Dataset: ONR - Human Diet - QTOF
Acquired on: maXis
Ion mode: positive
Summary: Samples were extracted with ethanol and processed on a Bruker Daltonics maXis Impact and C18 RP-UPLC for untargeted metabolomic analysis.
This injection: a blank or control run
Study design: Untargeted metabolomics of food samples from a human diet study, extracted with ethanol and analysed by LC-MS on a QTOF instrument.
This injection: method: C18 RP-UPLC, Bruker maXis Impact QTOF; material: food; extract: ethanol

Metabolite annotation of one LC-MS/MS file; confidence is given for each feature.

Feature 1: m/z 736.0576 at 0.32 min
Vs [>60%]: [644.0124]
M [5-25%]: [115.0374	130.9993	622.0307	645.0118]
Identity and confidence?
Level 4: C26H15F2N7O17 | [M+H]+.

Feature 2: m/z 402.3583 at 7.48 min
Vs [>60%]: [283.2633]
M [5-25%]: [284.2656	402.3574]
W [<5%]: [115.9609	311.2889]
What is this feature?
Composition C23H48NO4+; not identified further. Confidence 0.95.
Peak formulas, by exact mass: 402.3574: C23H48NO4+ (precursor) | 283.2633: C18H35O2+

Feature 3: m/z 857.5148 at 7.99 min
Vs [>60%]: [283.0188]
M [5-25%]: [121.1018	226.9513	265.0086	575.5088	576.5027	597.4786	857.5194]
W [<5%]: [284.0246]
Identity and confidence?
Ion C43H79NaO13P+, likely [M+Na]+ of C43H79O13P; structure open. Confidence 0.98.
Peak formulas, by exact mass: 857.5194: C43H79NaO13P+ (precursor) | 283.0188: C6H13NaO9P+ | 265.0086: C6H11NaO8P+ | 121.1018: C9H13+

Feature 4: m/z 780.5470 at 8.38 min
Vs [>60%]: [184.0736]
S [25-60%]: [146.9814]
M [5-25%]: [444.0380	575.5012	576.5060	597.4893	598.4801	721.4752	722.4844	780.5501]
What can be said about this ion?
Composition C42H80NNaO8P+; not identified further. Confidence 0.98.
Peak formulas, by exact mass: 780.5501: C42H80NNaO8P+ (precursor) | 721.4752: C39H71NaO8P+ (loss of C3H9N) | 597.4893: C39H65O4+ | 575.5012: C35H68NaO4+ | 146.9814: C2H5NaO4P+

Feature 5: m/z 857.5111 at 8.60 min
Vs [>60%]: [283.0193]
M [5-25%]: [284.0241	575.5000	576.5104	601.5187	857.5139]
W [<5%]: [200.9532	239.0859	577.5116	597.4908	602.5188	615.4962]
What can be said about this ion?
Ion C43H79NaO13P+, likely [M+Na]+ of C43H79O13P; structure open. Confidence 0.98.
Peak formulas, by exact mass: 857.5139: C43H79NaO13P+ (precursor) | 575.5000: C35H68NaO4+ | 283.0193: C6H13NaO9P+

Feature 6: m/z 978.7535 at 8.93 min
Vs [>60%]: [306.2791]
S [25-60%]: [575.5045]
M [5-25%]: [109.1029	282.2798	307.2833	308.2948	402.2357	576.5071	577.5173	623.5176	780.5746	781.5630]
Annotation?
Ion C57H105NO9P+, likely [M+H]+ of C57H104NO9P; structure open. Confidence 0.97.
Peak formulas, by exact mass: 623.5176: C38H72O4P+ | 577.5173: C37H69O4+ | 575.5045: C37H67O4+ | 308.2948: C20H38NO+ | 306.2791: C20H36NO+ | 282.2798: C18H36NO+
Chance of each structure for C57H104NO9P [M+H]+: CCCCCC=CCC=CCCCCCCCC(=O)NCCOP(=O)(O)OCC(COC(=O)CCCCCCCCCCCCCCC)OC(=O)CCCCCCCC=CCC=CCCCCC (45%) | CCCCCC=CCC=CCCCCCCCC(=O)NCCOP(=O)(O)OCC(COC(=O)CCCCCCCC=CCC=CCCCCC)OC(=O)CCCCCCCCCCCCCCC (25%) | none of these (30%)

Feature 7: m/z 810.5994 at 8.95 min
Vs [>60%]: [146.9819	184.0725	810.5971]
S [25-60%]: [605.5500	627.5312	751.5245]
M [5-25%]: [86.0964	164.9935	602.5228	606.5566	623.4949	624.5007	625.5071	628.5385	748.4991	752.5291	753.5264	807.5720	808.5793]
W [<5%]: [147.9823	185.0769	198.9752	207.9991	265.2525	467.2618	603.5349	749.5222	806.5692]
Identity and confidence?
Composition C44H86NNaO8P+; not identified further. Confidence 0.95.
Peak formulas, by exact mass: 810.5971: C44H86NNaO8P+ (precursor) | 751.5245: C41H77NaO8P+ (loss of C3H9N) | 628.5385: C35H76NNaO4P+ | 627.5312: C39H72NaO4+ | 207.9991: C3H8NNaO6P+ | 146.9819: C2H5NaO4P+ | 86.0964: C5H12N+

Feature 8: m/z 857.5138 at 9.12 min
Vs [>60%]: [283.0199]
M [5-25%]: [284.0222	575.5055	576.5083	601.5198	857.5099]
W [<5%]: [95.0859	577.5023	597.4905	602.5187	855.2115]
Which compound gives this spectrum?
Ion C43H79NaO13P+, likely [M+Na]+ of C43H79O13P; structure open. Class: Glycerophospholipids. Confidence 0.98.
Peak formulas, by exact mass: 857.5099: C43H79NaO13P+ (precursor) | 601.5198: C39H69O4+ | 597.4905: C39H65O4+ | 575.5055: C37H67O4+ | 283.0199: C6H13NaO9P+

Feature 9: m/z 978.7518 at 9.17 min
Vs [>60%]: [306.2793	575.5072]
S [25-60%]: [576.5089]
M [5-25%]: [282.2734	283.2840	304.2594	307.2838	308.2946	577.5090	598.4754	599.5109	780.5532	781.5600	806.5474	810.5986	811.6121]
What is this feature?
Ion C57H105NO9P+, likely [M+H]+ of C57H104NO9P; structure open. Confidence 0.96.
Peak formulas, by exact mass: 810.5986: C46H85NO8P+ | 780.5532: C44H79NO8P+ | 575.5072: C40H65NO+• | 308.2946: C20H38NO+ | 306.2793: C20H36NO+
Chance of each structure for C57H104NO9P [M+H]+: CCCCCC=CCC=CCCCCCCCC(=O)NCCOP(=O)(O)OCC(COC(=O)CCCCCCCCCCCCCCC)OC(=O)CCCCCCCC=CCC=CCCCCC (45%) | CCCCCC=CCC=CCCCCCCCC(=O)NCCOP(=O)(O)OCC(COC(=O)CCCCCCCC=CCC=CCCCCC)OC(=O)CCCCCCCCCCCCCCC (25%) | none of these (30%)

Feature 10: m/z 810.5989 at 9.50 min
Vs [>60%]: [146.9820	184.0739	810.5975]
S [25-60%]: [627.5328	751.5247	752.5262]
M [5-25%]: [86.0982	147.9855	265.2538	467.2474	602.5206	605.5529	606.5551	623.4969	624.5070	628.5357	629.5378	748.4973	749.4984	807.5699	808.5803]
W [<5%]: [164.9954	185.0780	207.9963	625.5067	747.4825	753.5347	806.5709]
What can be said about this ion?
Composition C44H86NNaO8P+; not identified further. Confidence 0.95.
Peak formulas, by exact mass: 810.5975: C44H86NNaO8P+ (precursor) | 751.5247: C41H77NaO8P+ (loss of C3H9N) | 624.5070: C35H72NNaO4P+ | 265.2538: C18H33O+ | 146.9820: C2H5NaO4P+

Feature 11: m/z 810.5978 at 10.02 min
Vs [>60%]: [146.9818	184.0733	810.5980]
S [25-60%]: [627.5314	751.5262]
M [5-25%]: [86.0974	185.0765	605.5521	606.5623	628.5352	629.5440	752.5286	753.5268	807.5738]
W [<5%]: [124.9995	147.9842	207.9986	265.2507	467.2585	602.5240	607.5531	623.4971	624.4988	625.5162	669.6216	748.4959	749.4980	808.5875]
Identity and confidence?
Composition C44H86NNaO8P+; not identified further. Confidence 0.95.
Peak formulas, by exact mass: 810.5980: C44H86NNaO8P+ (precursor) | 751.5262: C41H77NaO8P+ (loss of C3H9N) | 627.5314: C39H72NaO4+ | 624.4988: C33H71NO7P+ | 606.5623: C42H72NO+ | 605.5521: C39H73O4+ | 146.9818: C2H5NaO4P+ | 86.0974: C5H12N+

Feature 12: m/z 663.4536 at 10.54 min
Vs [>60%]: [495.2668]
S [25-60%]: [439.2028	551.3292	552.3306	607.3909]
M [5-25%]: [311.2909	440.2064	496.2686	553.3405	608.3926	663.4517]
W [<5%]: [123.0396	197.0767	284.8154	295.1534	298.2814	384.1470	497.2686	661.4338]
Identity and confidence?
[M+H]+ of Tris(2,4-di-tert-butylphenyl)phosphate (C42H63O4P); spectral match. CC(C)(C)c1ccc(OP(=O)(Oc2ccc(C(C)(C)C)cc2C(C)(C)C)Oc2ccc(C(C)(C)C)cc2C(C)(C)C)c(C(C)(C)C)c1 Isomers are not excluded.
Peak formulas, by exact mass: 663.4517: C42H64O4P+ (precursor) | 607.3909: C38H56O4P+ (loss of C4H8) | 551.3292: C34H48O4P+ | 495.2668: C30H40O4P+ | 439.2028: C26H32O4P+

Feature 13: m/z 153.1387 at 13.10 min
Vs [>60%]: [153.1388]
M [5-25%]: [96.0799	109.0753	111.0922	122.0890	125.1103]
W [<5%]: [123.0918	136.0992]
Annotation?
Composition C9H17N2+; not identified further. Confidence 1.00.
Peak formulas, by exact mass: 153.1388: C9H17N2+ (precursor) | 123.0918: C7H11N2+ (loss of C2H6) | 111.0922: C6H11N2+ (loss of C3H6) | 109.0753: C6H9N2+ (loss of C3H8) | 96.0799: C6H10N+ (loss of C3H7N)
